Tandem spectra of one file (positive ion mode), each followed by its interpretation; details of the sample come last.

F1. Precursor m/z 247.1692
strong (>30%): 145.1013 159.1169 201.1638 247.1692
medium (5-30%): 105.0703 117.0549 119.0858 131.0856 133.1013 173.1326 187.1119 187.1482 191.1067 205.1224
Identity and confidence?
Composition C16H23O2+; not identified further. Confidence 1.00. Observed at 617 s.
Annotated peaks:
m/z 105.0703 C8H9+
m/z 119.0858 C9H11+
m/z 131.0856 C10H11+
m/z 133.1013 C10H13+
m/z 145.1013 C11H13+
m/z 159.1169 C12H15+
m/z 173.1326 C13H17+
m/z 187.1119 C13H15O+
m/z 187.1482 C14H19+
m/z 191.1067 C12H15O2+
m/z 201.1638 C15H21+
m/z 205.1224 C13H17O2+
m/z 247.1692 precursor

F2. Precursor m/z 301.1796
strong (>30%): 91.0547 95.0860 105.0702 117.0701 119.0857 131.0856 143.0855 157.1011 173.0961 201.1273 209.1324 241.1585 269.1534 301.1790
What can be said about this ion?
Composition C19H25O3+; not identified further. Confidence 1.00. Observed at 618 s.
Annotated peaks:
m/z 91.0547 C7H7+
m/z 95.0860 C7H11+
m/z 105.0702 C8H9+
m/z 117.0701 C9H9+
m/z 119.0857 C9H11+
m/z 131.0856 C10H11+
m/z 143.0855 C11H11+
m/z 157.1011 C12H13+
m/z 173.0961 C12H13O+
m/z 201.1273 C14H17O+
m/z 209.1324 C16H17+
m/z 241.1585 C17H21O+
m/z 269.1534 C18H21O2+
m/z 301.1790 precursor

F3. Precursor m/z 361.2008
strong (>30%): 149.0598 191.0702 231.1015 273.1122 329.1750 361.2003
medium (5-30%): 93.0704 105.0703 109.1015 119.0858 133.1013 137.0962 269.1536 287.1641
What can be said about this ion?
Composition C21H29O5+; not identified further. Confidence 1.00. Observed at 618 s.
Annotated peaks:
m/z 93.0704 C7H9+
m/z 105.0703 C8H9+
m/z 109.1015 C8H13+
m/z 119.0858 C9H11+
m/z 133.1013 C10H13+
m/z 137.0962 C9H13O+
m/z 149.0598 C9H9O2+
m/z 191.0702 C11H11O3+
m/z 231.1015 C14H15O3+
m/z 269.1536 C18H21O2+
m/z 273.1122 C16H17O4+
m/z 287.1641 C18H23O3+
m/z 329.1750 C20H25O4+
m/z 361.2003 precursor

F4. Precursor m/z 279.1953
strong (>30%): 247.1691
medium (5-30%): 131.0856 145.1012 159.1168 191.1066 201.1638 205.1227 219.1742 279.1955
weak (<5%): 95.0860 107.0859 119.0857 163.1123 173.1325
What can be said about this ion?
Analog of Methyl jasmonate (CCC=CCC1C(=O)CCC1CC(=O)OC); mass difference +54.0470, +C4H6. Likely C17H26O3, observed as [M+H]+. Treat the relationship as a lead only. Observed at 618 s.
Annotated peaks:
m/z 95.0860 C7H11+
m/z 107.0859 C8H11+
m/z 119.0857 C9H11+
m/z 131.0856 C10H11+
m/z 145.1012 C11H13+
m/z 159.1168 C12H15+
m/z 163.1123 C11H15O+
m/z 173.1325 C13H17+
m/z 191.1066 C12H15O2+
m/z 201.1638 C15H21+
m/z 205.1227 C13H17O2+
m/z 219.1742 C15H23O+
m/z 247.1691 C16H23O2+
m/z 279.1955 precursor

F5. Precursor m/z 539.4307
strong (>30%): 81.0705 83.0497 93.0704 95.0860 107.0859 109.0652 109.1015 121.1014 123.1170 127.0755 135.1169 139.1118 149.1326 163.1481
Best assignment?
Formula C32H58O6 ([M+H]+), rings plus double bonds: 4. No structure assigned. Observed at 618 s.
Annotated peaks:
m/z 81.0705 C6H9+
m/z 83.0497 C5H7O+
m/z 93.0704 C7H9+
m/z 95.0860 C7H11+
m/z 107.0859 C8H11+
m/z 109.0652 C7H9O+
m/z 109.1015 C8H13+
m/z 121.1014 C9H13+
m/z 123.1170 C9H15+
m/z 127.0755 C7H11O2+
m/z 135.1169 C10H15+
m/z 139.1118 C9H15O+
m/z 149.1326 C11H17+
m/z 163.1481 C12H19+

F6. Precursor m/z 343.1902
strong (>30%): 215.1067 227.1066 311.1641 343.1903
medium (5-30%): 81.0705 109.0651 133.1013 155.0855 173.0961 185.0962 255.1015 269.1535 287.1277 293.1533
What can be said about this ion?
Composition C21H27O4+; not identified further. Confidence 1.00. Observed at 620 s.
Annotated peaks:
m/z 81.0705 C6H9+
m/z 109.0651 C7H9O+
m/z 133.1013 C10H13+
m/z 155.0855 C12H11+
m/z 173.0961 C12H13O+
m/z 185.0962 C13H13O+
m/z 215.1067 C14H15O2+
m/z 227.1066 C15H15O2+
m/z 255.1015 C16H15O3+
m/z 269.1535 C18H21O2+
m/z 287.1277 C17H19O4+
m/z 293.1533 C20H21O2+
m/z 311.1641 C20H23O3+
m/z 343.1903 precursor

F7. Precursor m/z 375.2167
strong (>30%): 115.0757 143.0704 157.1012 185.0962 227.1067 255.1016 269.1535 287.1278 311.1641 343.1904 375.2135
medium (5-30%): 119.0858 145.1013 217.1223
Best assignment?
Composition C22H31O5+; not identified further. Confidence 1.00. Observed at 621 s.
Annotated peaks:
m/z 115.0757 C6H11O2+
m/z 119.0858 C9H11+
m/z 143.0704 C7H11O3+
m/z 145.1013 C11H13+
m/z 157.1012 C12H13+
m/z 185.0962 C13H13O+
m/z 217.1223 C14H17O2+
m/z 227.1067 C15H15O2+
m/z 269.1535 C18H21O2+
m/z 287.1278 C17H19O4+
m/z 311.1641 C20H23O3+
m/z 343.1904 C21H27O4+
m/z 375.2135 precursor

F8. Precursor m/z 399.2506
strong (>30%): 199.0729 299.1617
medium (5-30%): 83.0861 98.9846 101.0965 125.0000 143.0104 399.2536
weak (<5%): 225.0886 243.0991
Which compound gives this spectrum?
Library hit: Tri(butoxyethyl)phosphate; C18H39O7P; [M+H]+; CCCCOCCOP(=O)(OCCOCCCC)OCCOCCCC. Belongs to Organic acids and derivatives > Organic phosphoric acids and derivatives. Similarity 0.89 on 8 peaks. Observed at 621 s.
Annotated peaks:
m/z 83.0861 C6H11+
m/z 98.9846 H4O4P+
m/z 101.0965 C6H13O+ from *CCOCCCC
m/z 125.0000 C2H6O4P+
m/z 143.0104 C2H8O5P+
m/z 199.0729 C6H16O5P+
m/z 225.0886 C8H18O5P+
m/z 243.0991 C8H20O6P+
m/z 299.1617 C12H28O6P+ from *OP(=O)(OCCOCCCC)OCCOCCCC
m/z 399.2536 precursor

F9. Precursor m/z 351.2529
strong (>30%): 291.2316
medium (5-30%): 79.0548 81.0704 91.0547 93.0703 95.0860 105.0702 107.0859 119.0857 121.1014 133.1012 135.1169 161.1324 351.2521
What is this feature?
Composition C21H35O4+; not identified further. Confidence 1.00. Observed at 622 s.
Annotated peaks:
m/z 79.0548 C6H7+
m/z 81.0704 C6H9+
m/z 91.0547 C7H7+
m/z 93.0703 C7H9+
m/z 95.0860 C7H11+
m/z 105.0702 C8H9+
m/z 107.0859 C8H11+
m/z 119.0857 C9H11+
m/z 121.1014 C9H13+
m/z 133.1012 C10H13+
m/z 135.1169 C10H15+
m/z 161.1324 C12H17+
m/z 291.2316 C19H31O2+
m/z 351.2521 precursor

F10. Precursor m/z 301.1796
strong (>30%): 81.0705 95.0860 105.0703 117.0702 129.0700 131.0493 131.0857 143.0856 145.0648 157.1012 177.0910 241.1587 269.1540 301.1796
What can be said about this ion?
Composition C19H25O3+; not identified further. Confidence 1.00. Observed at 623 s.
Annotated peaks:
m/z 81.0705 C6H9+
m/z 95.0860 C7H11+
m/z 105.0703 C8H9+
m/z 117.0702 C9H9+
m/z 129.0700 C10H9+
m/z 131.0493 C9H7O+
m/z 131.0857 C10H11+
m/z 143.0856 C11H11+
m/z 145.0648 C10H9O+
m/z 157.1012 C12H13+
m/z 177.0910 C11H13O2+
m/z 241.1587 C17H21O+
m/z 269.1540 C18H21O2+
m/z 301.1796 precursor

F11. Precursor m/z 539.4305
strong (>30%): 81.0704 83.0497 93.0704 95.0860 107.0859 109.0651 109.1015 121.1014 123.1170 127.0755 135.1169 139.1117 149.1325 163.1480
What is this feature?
Ion C32H59O6+; neutral C32H58O6, RDBE 4; structure open. Observed at 625 s.
Annotated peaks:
m/z 81.0704 C6H9+
m/z 83.0497 C5H7O+
m/z 93.0704 C7H9+
m/z 95.0860 C7H11+
m/z 107.0859 C8H11+
m/z 109.0651 C7H9O+
m/z 109.1015 C8H13+
m/z 121.1014 C9H13+
m/z 123.1170 C9H15+
m/z 127.0755 C7H11O2+
m/z 135.1169 C10H15+
m/z 139.1117 C9H15O+
m/z 149.1325 C11H17+
m/z 163.1480 C12H19+

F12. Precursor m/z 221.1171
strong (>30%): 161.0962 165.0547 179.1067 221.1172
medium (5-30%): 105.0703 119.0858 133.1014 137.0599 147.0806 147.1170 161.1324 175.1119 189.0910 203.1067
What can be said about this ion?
Ion C13H17O3+, likely [M+H]+ of C13H16O3; structure open. Confidence 0.79. Observed at 625 s.
Ranked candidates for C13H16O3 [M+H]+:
0.29 CC(=O)C=CC12OC1(C)C=CC(=O)C2(C)C
0.05 7-tert-butyl-1-oxaspiro[4.5]deca-6,9-diene-2,8-dione, CC(C)(C)C1=CC2(C=CC1=O)CCC(=O)O2
0.66 not listed
Annotated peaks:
m/z 105.0703 C8H9+
m/z 119.0858 C9H11+
m/z 133.1014 C10H13+
m/z 137.0599 C8H9O2+
m/z 147.0806 C10H11O+
m/z 147.1170 C11H15+
m/z 161.0962 C11H13O+
m/z 165.0547 C9H9O3+
m/z 175.1119 C12H15O+
m/z 179.1067 C11H15O2+
m/z 189.0910 C12H13O2+
m/z 203.1067 C13H15O2+
m/z 221.1172 precursor

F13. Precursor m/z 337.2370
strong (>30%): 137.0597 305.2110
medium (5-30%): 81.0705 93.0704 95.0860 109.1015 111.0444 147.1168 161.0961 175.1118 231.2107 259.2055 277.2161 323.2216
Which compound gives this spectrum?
Composition C20H33O4+; not identified further. Confidence 1.00. Observed at 625 s.
Annotated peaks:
m/z 81.0705 C6H9+
m/z 93.0704 C7H9+
m/z 95.0860 C7H11+
m/z 109.1015 C8H13+
m/z 111.0444 C6H7O2+
m/z 137.0597 C8H9O2+
m/z 147.1168 C11H15+
m/z 161.0961 C11H13O+
m/z 175.1118 C12H15O+
m/z 231.2107 C17H27+
m/z 259.2055 C18H27O+
m/z 277.2161 C18H29O2+
m/z 305.2110 C19H29O3+
m/z 323.2216 C19H31O4+

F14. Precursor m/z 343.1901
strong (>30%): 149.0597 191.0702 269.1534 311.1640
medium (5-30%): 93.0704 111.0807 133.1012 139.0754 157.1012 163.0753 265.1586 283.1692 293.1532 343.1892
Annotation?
Composition C21H27O4+; not identified further. Confidence 1.00. Observed at 626 s.
Annotated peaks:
m/z 93.0704 C7H9+
m/z 111.0807 C7H11O+
m/z 133.1012 C10H13+
m/z 139.0754 C8H11O2+
m/z 149.0597 C9H9O2+
m/z 157.1012 C12H13+
m/z 163.0753 C10H11O2+
m/z 191.0702 C11H11O3+
m/z 265.1586 C19H21O+
m/z 269.1534 C18H21O2+
m/z 283.1692 C19H23O2+
m/z 293.1532 C20H21O2+
m/z 311.1640 C20H23O3+
m/z 343.1892 precursor

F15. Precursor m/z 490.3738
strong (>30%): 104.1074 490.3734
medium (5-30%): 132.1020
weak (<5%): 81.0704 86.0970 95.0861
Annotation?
Composition C26H52NO7+; not identified further. Confidence 0.99. Observed at 628 s.
Annotated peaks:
m/z 104.1074 C5H14NO+
m/z 132.1020 C6H14NO2+
m/z 490.3734 precursor

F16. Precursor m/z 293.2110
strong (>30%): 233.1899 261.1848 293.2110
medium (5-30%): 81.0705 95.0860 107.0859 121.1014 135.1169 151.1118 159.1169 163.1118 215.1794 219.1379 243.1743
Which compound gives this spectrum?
Composition C18H29O3+; not identified further. Confidence 1.00. Observed at 629 s.
Annotated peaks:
m/z 81.0705 C6H9+
m/z 95.0860 C7H11+
m/z 107.0859 C8H11+
m/z 121.1014 C9H13+
m/z 135.1169 C10H15+
m/z 151.1118 C10H15O+
m/z 159.1169 C12H15+
m/z 163.1118 C11H15O+
m/z 215.1794 C16H23+
m/z 219.1379 C14H19O2+
m/z 233.1899 C16H25O+
m/z 243.1743 C17H23O+
m/z 261.1848 C17H25O2+
m/z 293.2110 precursor

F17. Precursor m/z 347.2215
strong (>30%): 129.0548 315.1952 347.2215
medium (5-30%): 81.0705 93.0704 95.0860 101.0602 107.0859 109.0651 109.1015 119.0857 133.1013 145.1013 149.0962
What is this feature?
Composition C21H31O4+; not identified further. Confidence 1.00. Observed at 630 s.
Annotated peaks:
m/z 81.0705 C6H9+
m/z 93.0704 C7H9+
m/z 95.0860 C7H11+
m/z 101.0602 C5H9O2+
m/z 107.0859 C8H11+
m/z 109.0651 C7H9O+
m/z 109.1015 C8H13+
m/z 119.0857 C9H11+
m/z 129.0548 C6H9O3+
m/z 133.1013 C10H13+
m/z 145.1013 C11H13+
m/z 149.0962 C10H13O+
m/z 315.1952 C20H27O3+
m/z 347.2215 precursor

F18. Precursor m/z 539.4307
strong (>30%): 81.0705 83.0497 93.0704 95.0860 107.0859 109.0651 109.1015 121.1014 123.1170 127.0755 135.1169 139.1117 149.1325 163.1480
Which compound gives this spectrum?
Tentative composition C32H59O6+. Another ion of the same compound would help confirm this. Confidence 0.84. Observed at 630 s.
Annotated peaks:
m/z 81.0705 C6H9+
m/z 83.0497 C5H7O+
m/z 93.0704 C7H9+
m/z 95.0860 C7H11+
m/z 107.0859 C8H11+
m/z 109.0651 C7H9O+
m/z 109.1015 C8H13+
m/z 121.1014 C9H13+
m/z 123.1170 C9H15+
m/z 127.0755 C7H11O2+
m/z 135.1169 C10H15+
m/z 139.1117 C9H15O+
m/z 149.1325 C11H17+
m/z 163.1480 C12H19+

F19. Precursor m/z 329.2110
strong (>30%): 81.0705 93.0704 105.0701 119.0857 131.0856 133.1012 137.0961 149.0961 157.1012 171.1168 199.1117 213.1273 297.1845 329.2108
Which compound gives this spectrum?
Composition C21H29O3+; not identified further. Confidence 1.00. Observed at 631 s.
Annotated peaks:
m/z 81.0705 C6H9+
m/z 93.0704 C7H9+
m/z 105.0701 C8H9+
m/z 119.0857 C9H11+
m/z 131.0856 C10H11+
m/z 133.1012 C10H13+
m/z 137.0961 C9H13O+
m/z 149.0961 C10H13O+
m/z 157.1012 C12H13+
m/z 171.1168 C13H15+
m/z 199.1117 C14H15O+
m/z 213.1273 C15H17O+
m/z 297.1845 C20H25O2+
m/z 329.2108 precursor

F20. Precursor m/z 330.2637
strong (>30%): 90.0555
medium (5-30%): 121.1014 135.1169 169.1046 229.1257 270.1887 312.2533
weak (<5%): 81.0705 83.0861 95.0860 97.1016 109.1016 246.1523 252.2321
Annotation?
Ion C18H36NO4+, likely [M+H]+ of C18H35NO4; structure open. Class: Carboxylic acids and derivatives. Confidence 0.99. Observed at 631 s.
Annotated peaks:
m/z 81.0705 C6H9+
m/z 83.0861 C6H11+
m/z 90.0555 C3H8NO2+
m/z 95.0860 C7H11+
m/z 109.1016 C8H13+
m/z 121.1014 C9H13+
m/z 135.1169 C10H15+
m/z 252.2321 C16H30NO+
m/z 312.2533 C18H34NO3+

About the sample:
Source given for the study: Lingulodinium
Instrument: Q Exactive
Sample metadata: setting: coastal pier, red tide bloom; material: seawater dissolved organic matter (PPL extracted); method: positive mode
Project: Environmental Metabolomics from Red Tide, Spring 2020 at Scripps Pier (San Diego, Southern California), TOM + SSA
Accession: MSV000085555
